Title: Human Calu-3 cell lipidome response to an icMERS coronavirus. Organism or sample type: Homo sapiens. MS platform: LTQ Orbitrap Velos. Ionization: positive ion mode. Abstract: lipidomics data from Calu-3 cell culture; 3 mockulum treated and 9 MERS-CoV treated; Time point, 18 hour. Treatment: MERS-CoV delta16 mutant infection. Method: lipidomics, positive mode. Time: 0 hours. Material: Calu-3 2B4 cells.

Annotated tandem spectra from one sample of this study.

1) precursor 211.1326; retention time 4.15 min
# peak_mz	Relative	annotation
107.085	0.07	C8H11+ (loss of C4H8O3)
109.065	0.05	C7H9O+ (loss of C5H10O2)
109.101	0.05	C8H13+ (loss of C4H6O3)
119.086	0.08	C9H11+ (loss of C3H8O3)
123.081	0.12	C8H11O+ (loss of C4H8O2)
123.117	0.08	C9H15+ (loss of C3H4O3)
137.096	0.07	C9H13O+ (loss of C3H6O2)
147.117	0.28	C11H15+ (loss of CH2O2 + H2O)
151.112	1.00	C10H15O+ (loss of C2H4O2)
153.091	0.10	C9H13O2+ (loss of C3H6O)
165.128	0.16	C11H17O+ (loss of CH2O2)
175.112	0.15	C12H15O+ (loss of 2 H2O)
193.123	0.47	C12H17O2+ (loss of H2O)
211.133	0.67	precursor
Ion C12H19O3+, likely [M+H]+ of C12H18O3; structure open. Confidence 0.85.

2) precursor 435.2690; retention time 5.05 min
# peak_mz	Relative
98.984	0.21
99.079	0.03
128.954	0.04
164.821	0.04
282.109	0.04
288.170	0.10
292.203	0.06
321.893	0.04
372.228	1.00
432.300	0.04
No annotation.

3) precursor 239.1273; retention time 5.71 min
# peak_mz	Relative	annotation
109.101	0.30	C8H13+ (loss of C5H6O4)
113.060	0.40	C6H9O2+ (loss of C7H10O2)
121.101	0.47	C9H13+ (loss of C4H6O4)
123.081	1.00	C8H11O+ (loss of C5H8O3)
133.086	0.28	C6H13O3+ (loss of C7H6O)
151.075	0.80	C9H11O2+ (loss of C4H8O2)
156.138	0.83
157.142	0.42
163.112	0.36	C11H15O+ (loss of C2H4O3)
179.143	0.39
182.154	0.29
221.116	0.29
221.155	0.32
239.129	0.78	precursor
Composition C13H19O4+; not identified further. Confidence 0.98.

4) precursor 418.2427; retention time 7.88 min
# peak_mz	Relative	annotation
101.060	0.03
111.044	0.14	C6H7O2+
117.055	0.06	C5H9O3+
129.055	0.22	C6H9O3+
147.065	0.04	C6H11O4+
183.102	0.18	C10H15O3+
191.107	0.05	C12H15O2+
201.112	1.00	C10H17O4+
255.159	0.07	C14H23O4+ (loss of C6H13NO4)
273.170	0.02
311.149	0.06
329.160	0.18	C16H25O7+ (loss of C4H11NO)
383.207	0.03
401.217	0.49	C20H33O8+ (loss of NH3)
Composition C20H36NO8+; not identified further. Confidence 1.00.

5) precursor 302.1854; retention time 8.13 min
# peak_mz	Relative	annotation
218.129	0.11	C12H16N3O+ (loss of C5H8O)
219.113	0.06	C12H15N2O2+ (loss of C5H9N)
228.114	0.02
260.152	0.07
275.176	1.00	C16H23N2O2+ (loss of HCN)
276.179	0.03
302.187	0.57	precursor
Ion C17H24N3O2+, likely [M+H]+ of C17H23N3O2; structure open. Confidence 0.95.
